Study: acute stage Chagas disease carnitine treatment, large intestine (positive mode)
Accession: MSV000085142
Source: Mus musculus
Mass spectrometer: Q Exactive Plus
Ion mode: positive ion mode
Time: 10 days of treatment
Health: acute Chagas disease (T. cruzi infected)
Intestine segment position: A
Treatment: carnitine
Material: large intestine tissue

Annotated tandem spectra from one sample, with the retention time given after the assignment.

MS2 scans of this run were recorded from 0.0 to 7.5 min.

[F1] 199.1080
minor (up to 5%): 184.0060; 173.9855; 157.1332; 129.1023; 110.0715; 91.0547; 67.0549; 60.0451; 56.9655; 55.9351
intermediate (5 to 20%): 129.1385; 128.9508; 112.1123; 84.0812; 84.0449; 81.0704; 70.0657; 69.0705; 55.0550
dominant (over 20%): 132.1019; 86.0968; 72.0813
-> Ion formula C9H15N2O3+; adduct and structure open. Elutes at 1.0 min.
Peak formulas, by exact mass: 55.0550 C4H7+ | 67.0549 C5H7+ | 69.0705 C5H9+ | 70.0657 C4H8N+ | 72.0813 C4H10N+ | 81.0704 C6H9+ | 84.0449 C4H6NO+ | 84.0812 C5H10N+ | 86.0968 C5H12N+ | 91.0547 C7H7+ | 112.1123 C7H14N+ (loss of C2HNO3) | 129.1023 C6H13N2O+ (loss of C3H2O2) | 132.1019 C6H14NO2+ (loss of C3HNO)

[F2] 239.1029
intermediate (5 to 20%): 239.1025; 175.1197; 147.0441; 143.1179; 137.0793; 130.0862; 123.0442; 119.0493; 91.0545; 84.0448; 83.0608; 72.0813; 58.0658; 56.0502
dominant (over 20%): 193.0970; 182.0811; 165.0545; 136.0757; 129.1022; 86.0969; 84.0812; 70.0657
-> Level 3: C11H14N2O4 | [M+H]+ | Gly-Tyr or isomer | NCC(=O)NC(Cc1ccc(O)cc1)C(=O)O. Class: Organic acids and derivatives / Carboxylic acids and derivatives. Elutes at 0.5 min.
Peak formulas, by exact mass: 70.0657 C4H8N+ | 72.0813 C4H10N+ | 84.0812 C5H10N+ | 86.0969 C5H12N+ | 91.0545 C7H7+ | 119.0493 C8H7O+ | 123.0442 C7H7O2+ | 130.0862 C6H12NO2+ | 136.0757 C8H10NO+ | 147.0441 C9H7O2+ (loss of C2H8N2O2) | 165.0545 C9H9O3+ (loss of C2H6N2O) | 182.0811 C9H12NO3+ (loss of C2H3NO) | 193.0970 C10H13N2O2+ (loss of CH2O2) | 239.1025 precursor

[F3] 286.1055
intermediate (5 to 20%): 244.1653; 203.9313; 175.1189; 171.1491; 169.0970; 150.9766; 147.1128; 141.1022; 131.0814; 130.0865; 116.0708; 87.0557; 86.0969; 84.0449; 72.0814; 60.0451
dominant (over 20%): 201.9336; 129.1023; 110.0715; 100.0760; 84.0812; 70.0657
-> Ion formula C11H21KNO5+; adduct and structure open. Another ion of the same compound would help confirm this. Elutes at 0.3 min.
Peak formulas, by exact mass: 60.0451 C2H6NO+ | 70.0657 C4H8N+ | 72.0814 C4H10N+ | 84.0449 C4H6NO+ | 84.0812 C5H10N+ | 86.0969 C5H12N+ | 100.0760 C5H10NO+ | 116.0708 C5H10NO2+ | 130.0865 C6H12NO2+

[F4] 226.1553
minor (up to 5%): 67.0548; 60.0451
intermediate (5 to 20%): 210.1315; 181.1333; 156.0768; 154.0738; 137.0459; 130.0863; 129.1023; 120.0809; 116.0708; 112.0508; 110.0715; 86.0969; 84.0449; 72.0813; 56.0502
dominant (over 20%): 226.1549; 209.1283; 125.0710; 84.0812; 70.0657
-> C11H20N3O2+; most likely C11H19N3O2 as [M+H]+. No structure assigned. Class: Carboxylic acids and derivatives. Elutes at 0.5 min.
Peak formulas, by exact mass: 56.0502 C3H6N+ | 60.0451 C2H6NO+ | 67.0548 C5H7+ | 70.0657 C4H8N+ | 72.0813 C4H10N+ | 84.0449 C4H6NO+ | 84.0812 C5H10N+ | 86.0969 C5H12N+ | 110.0715 C5H8N3+ | 112.0508 C4H6N3O+ | 116.0708 C5H10NO2+ | 120.0809 C8H10N+ | 125.0710 C6H9N2O+ | 129.1023 C6H13N2O+ (loss of C5H7NO) | 130.0863 C6H12NO2+ (loss of C5H8N2) | 156.0768 C6H10N3O2+ (loss of C5H10) | 181.1333 C10H17N2O+ (loss of CH3NO) | 209.1283 C11H17N2O2+ (loss of NH3) | 226.1549 precursor

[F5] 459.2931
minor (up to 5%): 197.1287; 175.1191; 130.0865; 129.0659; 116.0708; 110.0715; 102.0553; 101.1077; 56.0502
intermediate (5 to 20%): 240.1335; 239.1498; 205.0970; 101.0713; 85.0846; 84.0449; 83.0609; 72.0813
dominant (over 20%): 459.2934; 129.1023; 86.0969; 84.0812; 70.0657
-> C20H39N6O6+; most likely C20H38N6O6 as [M+H]+. No structure assigned. Elutes at 0.5 min.
Possible structures for C20H38N6O6 [M+H]+ (probability): CC(C)CC(NC(=O)C(CCC(N)=O)NC(=O)C(N)CCCCN)C(=O)NC(C)C(=O)O (in silico): 11% | CCC(C)C(NC(=O)C(CCC(N)=O)NC(=O)C(N)CCCCN)C(=O)NC(C)C(=O)O (in silico): 4% | none of these: 85%
Peak formulas, by exact mass: 56.0502 C3H6N+ | 70.0657 C4H8N+ | 72.0813 C4H10N+ | 83.0609 C4H7N2+ | 84.0449 C4H6NO+ | 84.0812 C5H10N+ | 86.0969 C5H12N+ | 101.0713 C4H9N2O+ | 102.0553 C4H8NO2+ | 110.0715 C5H8N3+ | 116.0708 C5H10NO2+ | 129.0659 C5H9N2O2+ | 129.1023 C6H13N2O+ | 197.1287 C10H17N2O2+ | 205.0970 C11H13N2O2+ | 459.2934 precursor

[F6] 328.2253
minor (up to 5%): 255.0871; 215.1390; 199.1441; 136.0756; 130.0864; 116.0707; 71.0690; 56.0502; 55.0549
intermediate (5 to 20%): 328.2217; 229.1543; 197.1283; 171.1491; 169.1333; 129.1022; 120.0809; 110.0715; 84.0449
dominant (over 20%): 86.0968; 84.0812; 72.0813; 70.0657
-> C16H30N3O4+; most likely C16H29N3O4 as [M+H]+. No structure assigned. Elutes at 2.3 min.
Peak formulas, by exact mass: 70.0657 C4H8N+ | 72.0813 C4H10N+ | 84.0449 C4H6NO+ | 84.0812 C5H10N+ | 86.0968 C5H12N+ | 110.0715 C5H8N3+ | 116.0707 C5H10NO2+ | 120.0809 C8H10N+ | 129.1022 C6H13N2O+ | 136.0756 C8H10NO+ | 169.1333 C9H17N2O+ | 171.1491 C9H19N2O+ | 197.1283 C10H17N2O2+ | 199.1441 C10H19N2O2+ | 215.1390 C10H19N2O3+ | 229.1543 C11H21N2O3+ (loss of C5H9NO) | 328.2217 precursor

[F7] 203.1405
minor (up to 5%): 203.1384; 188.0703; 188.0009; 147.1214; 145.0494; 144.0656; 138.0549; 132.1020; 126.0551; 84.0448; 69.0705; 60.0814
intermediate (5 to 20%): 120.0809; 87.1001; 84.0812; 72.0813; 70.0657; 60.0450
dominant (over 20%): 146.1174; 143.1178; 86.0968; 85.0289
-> Level 3: related to the [M+H]+ ion of Gly-Ile, CCC(C)C(NC(=O)CN)C(=O)O, with +CH2 (+14.0157 Da). That gives C9H18N2O3 ([M+H]+). Suggests one more CH2 (methylated form or homolog). The scaffold is a hypothesis. Elutes at 2.2 min.
Peak formulas, by exact mass: 60.0450 C2H6NO+ | 69.0705 C5H9+ | 70.0657 C4H8N+ | 72.0813 C4H10N+ | 84.0448 C4H6NO+ | 84.0812 C5H10N+ | 86.0968 C5H12N+ | 120.0809 C8H10N+ (loss of CH9NO3) | 132.1020 C6H14NO2+ (loss of C3H5NO) | 143.1178 C7H15N2O+ (loss of C2H4O2) | 144.0656 C6H10NO3+ (loss of C3H9N) | 146.1174 C7H16NO2+ (loss of C2H3NO) | 203.1384 precursor

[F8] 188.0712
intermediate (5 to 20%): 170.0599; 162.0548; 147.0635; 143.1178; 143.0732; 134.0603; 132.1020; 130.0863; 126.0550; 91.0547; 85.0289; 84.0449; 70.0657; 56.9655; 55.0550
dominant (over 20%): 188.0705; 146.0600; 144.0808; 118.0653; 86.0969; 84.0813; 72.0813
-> Ion formula C11H10NO2+; adduct and structure open. Elutes at 1.5 min.
Peak formulas, by exact mass: 84.0449 C4H6NO+ | 85.0289 C4H5O2+ | 91.0547 C7H7+ (loss of C4H3NO2) | 118.0653 C8H8N+ (loss of C3H2O2) | 134.0603 C8H8NO+ (loss of C3H2O) | 144.0808 C10H10N+ (loss of CO2) | 146.0600 C9H8NO+ (loss of C2H2O) | 162.0548 C9H8NO2+ (loss of C2H2) | 170.0599 C11H8NO+ (loss of H2O) | 188.0705 precursor

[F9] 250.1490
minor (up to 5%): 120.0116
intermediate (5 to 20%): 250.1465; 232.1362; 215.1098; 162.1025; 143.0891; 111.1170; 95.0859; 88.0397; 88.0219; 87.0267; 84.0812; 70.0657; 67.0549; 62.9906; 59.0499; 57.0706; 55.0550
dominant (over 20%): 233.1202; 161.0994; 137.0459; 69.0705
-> C11H24NO3S+; most likely C11H23NO3S as [M+H]+. No structure assigned. Class: Carboxylic acids and derivatives. Elutes at 2.4 min.
Possible structures for C11H23NO3S [M+H]+ (probability): 2-amino-3-(8-hydroxyoctylsulfanyl)propanoic acid, NC(CSCCCCCCCCO)C(=O)O: 12% | CCCCCC(O)CCSCC(N)C(=O)O (in silico): 5% | CCCCCCC(O)CSCC(N)C(=O)O (in silico): 3% | none of these: 80%
Peak formulas, by exact mass: 55.0550 C4H7+ | 57.0706 C4H9+ | 59.0499 C3H7O+ | 62.9906 CH3OS+ | 67.0549 C5H7+ | 69.0705 C5H9+ | 70.0657 C4H8N+ | 84.0812 C5H10N+ | 87.0267 C4H7S+ | 88.0219 C3H6NS+ | 88.0397 C3H6NO2+ | 95.0859 C7H11+ | 111.1170 C8H15+ | 120.0116 C3H6NO2S+ | 143.0891 C8H15S+ | 161.0994 C8H17OS+ (loss of C3H7NO2) | 215.1098 C11H19O2S+ (loss of H2O + NH3) | 232.1362 C11H22NO2S+ (loss of H2O) | 233.1202 C11H21O3S+ (loss of NH3) | 250.1465 precursor

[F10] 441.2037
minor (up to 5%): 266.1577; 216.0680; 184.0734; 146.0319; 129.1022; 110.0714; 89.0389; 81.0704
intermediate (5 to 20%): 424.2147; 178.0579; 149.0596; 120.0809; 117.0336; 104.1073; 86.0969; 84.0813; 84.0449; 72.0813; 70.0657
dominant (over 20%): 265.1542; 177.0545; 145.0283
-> Best structure, with high confidence: Diferuloyl putrescine, COc1cc(C=CC(=O)NCCCCNC(=O)C=Cc2ccc(O)c(OC)c2)ccc1O (C24H28N2O6, [M+H]+). Class: Cinnamic acids and derivatives. Elutes at 2.5 min.
Possible structures for C24H28N2O6 [M+H]+ (probability): Diferuloyl putrescine, COc1cc(C=CC(=O)NCCCCNC(=O)C=Cc2ccc(O)c(OC)c2)ccc1O: 91% | none of these: 9%
Peak formulas, by exact mass: 70.0657 C4H8N+ | 72.0813 C4H10N+ | 84.0449 C4H6NO+ | 84.0813 C5H10N+ | 86.0969 C5H12N+ | 104.1073 C5H14NO+ | 117.0336 C8H5O+ | 120.0809 C8H10N+ | 129.1022 C6H13N2O+ | 145.0283 C9H5O2+ | 149.0596 C9H9O2+ from *C=Cc1ccc(O)c(OC)c1 | 177.0545 C10H9O3+ feruloyl acylium | 265.1542 C14H21N2O3+ from *NCCCCNC(=O)C=Cc1ccc(O)c(OC)c1

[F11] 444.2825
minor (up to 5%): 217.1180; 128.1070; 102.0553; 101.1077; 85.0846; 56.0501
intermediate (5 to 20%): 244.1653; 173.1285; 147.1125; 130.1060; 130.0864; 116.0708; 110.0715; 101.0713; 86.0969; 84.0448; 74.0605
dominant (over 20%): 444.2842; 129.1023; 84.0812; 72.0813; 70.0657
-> C20H38N5O6+; most likely C20H37N5O6 as [M+H]+. No structure assigned. Elutes at 0.6 min.
Peak formulas, by exact mass: 56.0501 C3H6N+ | 70.0657 C4H8N+ | 72.0813 C4H10N+ | 74.0605 C3H8NO+ | 84.0448 C4H6NO+ | 84.0812 C5H10N+ | 86.0969 C5H12N+ | 101.0713 C4H9N2O+ | 102.0553 C4H8NO2+ | 110.0715 C5H8N3+ | 116.0708 C5H10NO2+ | 128.1070 C7H14NO+ | 129.1023 C6H13N2O+ | 130.0864 C6H12NO2+ | 147.1125 C6H15N2O2+ | 173.1285 C8H17N2O2+ | 217.1180 C9H17N2O4+ | 244.1653 C11H22N3O3+ | 444.2842 precursor

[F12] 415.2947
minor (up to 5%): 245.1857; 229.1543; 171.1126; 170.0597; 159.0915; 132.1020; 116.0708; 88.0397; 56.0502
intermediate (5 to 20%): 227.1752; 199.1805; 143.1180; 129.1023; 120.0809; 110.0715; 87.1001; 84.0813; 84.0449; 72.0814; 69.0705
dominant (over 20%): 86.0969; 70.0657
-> C20H39N4O5+; most likely C20H38N4O5 as [M+H]+. No structure assigned. Elutes at 2.4 min.
Peak formulas, by exact mass: 69.0705 C5H9+ | 70.0657 C4H8N+ | 72.0814 C4H10N+ | 84.0449 C4H6NO+ | 84.0813 C5H10N+ | 86.0969 C5H12N+ | 110.0715 C5H8N3+ | 116.0708 C5H10NO2+ | 120.0809 C8H10N+ | 129.1023 C6H13N2O+ | 143.1180 C7H15N2O+ | 170.0597 C11H8NO+ | 199.1805 C11H23N2O+ | 227.1752 C12H23N2O2+

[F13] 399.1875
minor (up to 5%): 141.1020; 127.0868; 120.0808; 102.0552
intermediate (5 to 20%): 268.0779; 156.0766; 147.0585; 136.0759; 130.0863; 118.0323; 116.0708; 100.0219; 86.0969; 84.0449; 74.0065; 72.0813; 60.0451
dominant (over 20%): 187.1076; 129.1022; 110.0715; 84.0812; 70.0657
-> C17H27N4O7+; most likely C17H26N4O7 as [M+H]+. No structure assigned. Elutes at 0.6 min.
Peak formulas, by exact mass: 60.0451 C2H6NO+ | 70.0657 C4H8N+ | 72.0813 C4H10N+ | 84.0449 C4H6NO+ | 84.0812 C5H10N+ | 86.0969 C5H12N+ | 102.0552 C4H8NO2+ | 110.0715 C5H8N3+ | 116.0708 C5H10NO2+ | 120.0808 C8H10N+ | 127.0868 C6H11N2O+ | 129.1022 C6H13N2O+ | 130.0863 C6H12NO2+ | 136.0759 C8H10NO+ | 141.1020 C7H13N2O+ | 156.0766 C6H10N3O2+ | 187.1076 C8H15N2O3+

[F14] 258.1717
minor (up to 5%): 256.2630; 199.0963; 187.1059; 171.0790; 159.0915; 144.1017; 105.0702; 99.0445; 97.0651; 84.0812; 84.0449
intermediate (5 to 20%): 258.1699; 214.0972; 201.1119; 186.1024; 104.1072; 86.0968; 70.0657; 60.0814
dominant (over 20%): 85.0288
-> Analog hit: CAR 5:0 | [M]+ | delta +12.0000 | +C. Ion formula C13H24NO4+. The scaffold is a hypothesis. Elutes at 2.3 min.
Peak formulas, by exact mass: 60.0814 C3H10N+ | 70.0657 C4H8N+ | 84.0812 C5H10N+ | 85.0288 C4H5O2+ | 97.0651 C6H9O+ | 144.1017 C7H14NO2+ | 199.0963 C10H15O4+ (loss of C3H9N) | 258.1699 precursor

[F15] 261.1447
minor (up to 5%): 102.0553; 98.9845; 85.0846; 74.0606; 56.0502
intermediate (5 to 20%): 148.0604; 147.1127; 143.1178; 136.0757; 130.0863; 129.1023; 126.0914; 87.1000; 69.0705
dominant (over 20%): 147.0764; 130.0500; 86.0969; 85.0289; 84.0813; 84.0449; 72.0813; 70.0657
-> [M+H]+ of C11H20N2O5. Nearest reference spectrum Leu-Glu, CC(C)CC(N)C(=O)NC(CCC(=O)O)C(=O)O; the fit is partial, so an isomer is as likely. Belongs to Organic acids and derivatives / Carboxylic acids and derivatives. Elutes at 0.5 min.
Peak formulas, by exact mass: 69.0705 C5H9+ | 70.0657 C4H8N+ | 72.0813 C4H10N+ | 84.0449 C4H6NO+ | 84.0813 C5H10N+ | 85.0289 C4H5O2+ | 86.0969 C5H12N+ | 102.0553 C4H8NO2+ | 129.1023 C6H13N2O+ | 130.0500 C5H8NO3+ | 130.0863 C6H12NO2+ | 136.0757 C8H10NO+ | 143.1178 C7H15N2O+ | 147.0764 C5H11N2O3+ | 147.1127 C6H15N2O2+ | 148.0604 C5H10NO4+

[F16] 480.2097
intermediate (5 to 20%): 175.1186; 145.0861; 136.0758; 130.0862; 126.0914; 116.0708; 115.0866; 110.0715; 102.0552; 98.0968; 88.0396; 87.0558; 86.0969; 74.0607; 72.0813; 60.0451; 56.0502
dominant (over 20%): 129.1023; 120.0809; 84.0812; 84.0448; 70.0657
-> Ion formula C21H30N5O8+; adduct and structure open. Elutes at 0.7 min.
Peak formulas, by exact mass: 56.0502 C3H6N+ | 60.0451 C2H6NO+ | 70.0657 C4H8N+ | 72.0813 C4H10N+ | 74.0607 C3H8NO+ | 84.0448 C4H6NO+ | 84.0812 C5H10N+ | 86.0969 C5H12N+ | 87.0558 C3H7N2O+ | 88.0396 C3H6NO2+ | 98.0968 C6H12N+ | 102.0552 C4H8NO2+ | 110.0715 C5H8N3+ | 115.0866 C5H11N2O+ | 116.0708 C5H10NO2+ | 120.0809 C8H10N+ | 126.0914 C7H12NO+ | 129.1023 C6H13N2O+ | 130.0862 C6H12NO2+ | 136.0758 C8H10NO+ | 145.0861 C7H13O3+ | 175.1186 C6H15N4O2+

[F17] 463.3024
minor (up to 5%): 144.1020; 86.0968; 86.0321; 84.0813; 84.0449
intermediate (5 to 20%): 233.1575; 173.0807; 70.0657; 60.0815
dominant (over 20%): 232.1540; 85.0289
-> Ion formula C22H43N2O8+; adduct and structure open. Elutes at 1.0 min.
Peak formulas, by exact mass: 60.0815 C3H10N+ | 70.0657 C4H8N+ | 85.0289 C4H5O2+ | 173.0807 C8H13O4+ | 232.1540 C11H22NO4+

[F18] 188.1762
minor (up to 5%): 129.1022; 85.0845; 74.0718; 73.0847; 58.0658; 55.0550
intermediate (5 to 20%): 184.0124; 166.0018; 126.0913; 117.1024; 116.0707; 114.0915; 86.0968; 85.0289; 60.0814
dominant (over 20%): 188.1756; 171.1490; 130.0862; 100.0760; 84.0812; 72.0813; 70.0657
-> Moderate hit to N1-Acetylspermidine, C(CCN)CNCCCNC(C)=O; C9H21N3O as [M+H]+. The formula is firmer than the structure. (Organic acids and derivatives / Carboximidic acids and derivatives). Elutes at 0.3 min.
Peak formulas, by exact mass: 58.0658 C3H8N+ | 60.0814 C3H10N+ | 70.0657 C4H8N+ | 72.0813 C4H10N+ | 84.0812 C5H10N+ | 86.0968 C5H12N+ | 100.0760 C5H10NO+ (loss of C4H12N2) | 114.0915 C6H12NO+ (loss of C3H10N2) | 117.1024 C5H13N2O+ (loss of C4H9N) | 129.1022 C6H13N2O+ (loss of C3H9N) | 171.1490 C9H19N2O+ (loss of NH3) | 188.1756 precursor

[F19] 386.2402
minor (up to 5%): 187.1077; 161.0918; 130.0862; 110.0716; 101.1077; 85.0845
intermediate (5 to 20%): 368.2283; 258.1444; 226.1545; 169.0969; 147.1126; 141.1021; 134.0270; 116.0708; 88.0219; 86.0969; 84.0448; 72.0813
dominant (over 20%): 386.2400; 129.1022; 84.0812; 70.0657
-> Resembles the [M+H]+ spectrum of alanylprolyllysine (CC(N)C(=O)N1CCCC1C(=O)NC(CCCCN)C(=O)O, m/z 315.2027); the precursor differs by +C3H5NO. Formula C17H31N5O5, [M+H]+. The scaffold is a hypothesis. Elutes at 0.4 min.
Peak formulas, by exact mass: 70.0657 C4H8N+ | 84.0812 C5H10N+ | 101.1077 C5H13N2+ | 116.0708 C5H10NO2+ | 129.1022 C6H13N2O+ | 130.0862 C6H12NO2+ | 141.1021 C7H13N2O+ | 147.1126 C6H15N2O2+ | 169.0969 C8H13N2O2+ | 187.1077 C8H15N2O3+ | 226.1545 C11H20N3O2+ | 258.1444 C11H20N3O4+ | 368.2283 C17H30N5O4+ (loss of H2O) | 386.2400 precursor
